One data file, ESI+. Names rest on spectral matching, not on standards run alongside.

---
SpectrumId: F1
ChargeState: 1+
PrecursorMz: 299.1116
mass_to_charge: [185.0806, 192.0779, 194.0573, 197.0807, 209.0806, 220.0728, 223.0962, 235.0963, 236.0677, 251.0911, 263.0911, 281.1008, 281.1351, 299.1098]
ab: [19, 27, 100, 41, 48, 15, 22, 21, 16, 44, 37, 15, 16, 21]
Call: The ion is C14H19O7+. (p = 0.98). Retention time: 107 s.
Peak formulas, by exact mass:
185.0806 = C9H13O4+ loss of C5H6O3
192.0779 = C11H12O3+•
194.0573 = C10H10O4+•
197.0807 = C10H13O4+ loss of C4H6O3
209.0806 = C11H13O4+ loss of C3H6O3
220.0728 = C12H12O4+•
223.0962 = C12H15O4+ loss of C2H4O3
235.0963 = C13H15O4+ loss of CH2O2 + H2O
236.0677 = C12H12O5+•
251.0911 = C13H15O5+ loss of CH4O2
263.0911 = C14H15O5+ loss of 2 H2O
299.1098 = C14H19O7+ precursor

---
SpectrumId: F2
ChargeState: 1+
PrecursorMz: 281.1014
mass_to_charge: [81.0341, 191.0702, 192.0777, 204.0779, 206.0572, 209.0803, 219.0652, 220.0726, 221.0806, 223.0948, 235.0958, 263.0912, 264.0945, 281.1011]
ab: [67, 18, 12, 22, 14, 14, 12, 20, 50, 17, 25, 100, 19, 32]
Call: The ion is C14H17O6+. (p = 0.99). Retention time: 106 s.
Peak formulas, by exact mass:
81.0341 = C5H5O+
191.0702 = C11H11O3+ loss of C3H6O3
192.0777 = C11H12O3+•
204.0779 = C12H12O3+•
206.0572 = C11H10O4+•
209.0803 = C11H13O4+ loss of C3H4O2
219.0652 = C12H11O4+ loss of C2H6O2
220.0726 = C12H12O4+•
221.0806 = C12H13O4+ loss of C2H4O2
235.0958 = C13H15O4+ loss of CH2O2
263.0912 = C14H15O5+ loss of H2O
281.1011 = C14H17O6+ precursor

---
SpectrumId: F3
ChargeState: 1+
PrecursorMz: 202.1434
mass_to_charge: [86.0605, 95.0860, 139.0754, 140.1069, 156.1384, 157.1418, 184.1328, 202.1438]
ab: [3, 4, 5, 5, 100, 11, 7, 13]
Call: Ion C10H20NO3+, likely [M+H]+ of C10H19NO3; structure open. Class: Carboxylic acids and derivatives. (p = 0.86). Retention time: 104 s.
Peak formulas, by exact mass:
95.0860 = C7H11+ loss of C3H9NO3
139.0754 = C8H11O2+ loss of C2H9NO
140.1069 = C8H14NO+ loss of C2H6O2
156.1384 = C9H18NO+ loss of CH2O2
184.1328 = C10H18NO2+ loss of H2O
202.1438 = C10H20NO3+ precursor

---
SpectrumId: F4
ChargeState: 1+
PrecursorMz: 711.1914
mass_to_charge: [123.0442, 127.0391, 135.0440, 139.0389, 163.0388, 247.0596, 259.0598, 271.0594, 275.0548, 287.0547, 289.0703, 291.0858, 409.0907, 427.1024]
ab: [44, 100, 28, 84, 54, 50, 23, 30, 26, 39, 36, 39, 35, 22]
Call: Ion C35H35O16+, likely [M+H]+ of C35H34O16; structure open. Class: Flavonoids. (p = 0.98). Retention time: 99 s.
Chance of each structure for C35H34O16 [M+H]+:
Oc1cc(O)c2c(c1)OC(c1ccc(O)c(O)c1)C(OC1OCC(O)C(O)C1O)C2c1c(O)cc(O)c2c1OC(c1ccc(O)c(O)c1)C(O)C2 (in silico), p=0.16
Oc1cc(O)c2c(c1)OC(c1ccc(O)c(O)c1)C(O)C2c1c(OC2OCC(O)C(O)C2O)cc(O)c2c1OC(c1ccc(O)c(O)c1)C(O)C2, p=0.06
something else, p=0.78
Peak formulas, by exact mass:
123.0442 = C7H7O2+
127.0391 = C6H7O3+
135.0440 = C8H7O2+
139.0389 = C7H7O3+
163.0388 = C9H7O3+
247.0596 = C13H11O5+
259.0598 = C14H11O5+
271.0594 = C15H11O5+
275.0548 = C14H11O6+
287.0547 = C15H11O6+
289.0703 = C15H13O6+
291.0858 = C15H15O6+
409.0907 = C22H17O8+
427.1024 = C22H19O9+

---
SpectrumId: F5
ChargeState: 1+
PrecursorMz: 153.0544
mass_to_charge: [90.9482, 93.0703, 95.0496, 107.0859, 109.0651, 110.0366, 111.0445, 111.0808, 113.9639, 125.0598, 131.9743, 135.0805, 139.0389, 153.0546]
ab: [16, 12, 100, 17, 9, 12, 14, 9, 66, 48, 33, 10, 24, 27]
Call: The ion is C8H9O3+. May be an in-source fragment. (p = 1.00). Retention time: 104 s.
Peak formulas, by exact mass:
95.0496 = C6H7O+ loss of C2H2O2
109.0651 = C7H9O+ loss of CO2
110.0366 = C6H6O2+•
111.0445 = C6H7O2+ loss of C2H2O
125.0598 = C7H9O2+ loss of CO
139.0389 = C7H7O3+ loss of CH2
153.0546 = C8H9O3+ precursor

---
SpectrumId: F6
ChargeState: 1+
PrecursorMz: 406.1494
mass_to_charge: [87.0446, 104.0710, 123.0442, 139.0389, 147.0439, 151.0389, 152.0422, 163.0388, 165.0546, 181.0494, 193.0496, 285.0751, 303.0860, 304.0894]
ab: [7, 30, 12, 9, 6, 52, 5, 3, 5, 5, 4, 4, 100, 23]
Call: Ion C20H24NO8+, likely [M+H]+ of C20H23NO8; structure open. Class: Flavonoids. (p = 0.95). Retention time: 98 s.
Chance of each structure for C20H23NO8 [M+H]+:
O=C(O)CCCNCc1c(O)cc(O)c2c1OC(c1ccc(O)c(O)c1)C(O)C2 (in silico), p=0.20
something else, p=0.80
Peak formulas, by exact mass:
87.0446 = C4H7O2+
104.0710 = C4H10NO2+
123.0442 = C7H7O2+
139.0389 = C7H7O3+
147.0439 = C9H7O2+
151.0389 = C8H7O3+
165.0546 = C9H9O3+
181.0494 = C9H9O4+
193.0496 = C10H9O4+
285.0751 = C16H13O5+ loss of C4H11NO3
303.0860 = C16H15O6+ loss of C4H9NO2

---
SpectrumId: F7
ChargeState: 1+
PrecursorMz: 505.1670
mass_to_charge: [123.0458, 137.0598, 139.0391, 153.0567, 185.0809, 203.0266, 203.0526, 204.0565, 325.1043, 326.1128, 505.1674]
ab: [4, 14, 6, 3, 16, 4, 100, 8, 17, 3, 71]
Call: Formula C23H30O11, ion [M+Na]+. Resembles Hovetrichoside A (COc1cc(C(CO)C(OC2OC(CO)C(O)C(O)C2O)c2ccc(O)c(OC)c2)ccc1O) but not peak for peak; possibly an isomer. Class: Stilbenes. Retention time: 104 s.
Peak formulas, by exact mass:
137.0598 = C8H9O2+
203.0526 = C6H12NaO6+
325.1043 = C17H18NaO5+ loss of C6H12O6
505.1674 = C23H30NaO11+ precursor

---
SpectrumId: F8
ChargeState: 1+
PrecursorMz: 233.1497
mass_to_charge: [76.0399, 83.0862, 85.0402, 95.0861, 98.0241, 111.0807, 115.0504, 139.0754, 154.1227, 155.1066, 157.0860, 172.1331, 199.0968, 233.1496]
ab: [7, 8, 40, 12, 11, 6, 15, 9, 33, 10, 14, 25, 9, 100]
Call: The ion is C10H21N2O4+. (p = 0.99). Retention time: 102 s.
Peak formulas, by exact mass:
76.0399 = C2H6NO2+ loss of C8H15NO2
83.0862 = C6H11+ loss of C4H10N2O4
85.0402 = C3H5N2O+ loss of C7H16O3
95.0861 = C7H11+ loss of C3H10N2O4
98.0241 = C4H4NO2+ loss of C6H17NO2
111.0807 = C7H11O+ loss of C3H10N2O3
115.0504 = C4H7N2O2+ loss of C6H14O2
139.0754 = C8H11O2+ loss of C2H10N2O2
154.1227 = C9H16NO+ loss of CH5NO3
155.1066 = C9H15O2+ loss of CH6N2O2
157.0860 = C8H13O3+ loss of C2H8N2O
172.1331 = C9H18NO2+ loss of CH3NO2
233.1496 = C10H21N2O4+ precursor

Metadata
Listed for the study as a whole: Homo sapiens, environmental samples
Acquired on: Orbitrap (Q-Exactive)
Preparation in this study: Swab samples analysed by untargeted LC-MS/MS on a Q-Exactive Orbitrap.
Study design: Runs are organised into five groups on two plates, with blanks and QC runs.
Run details: material: swab
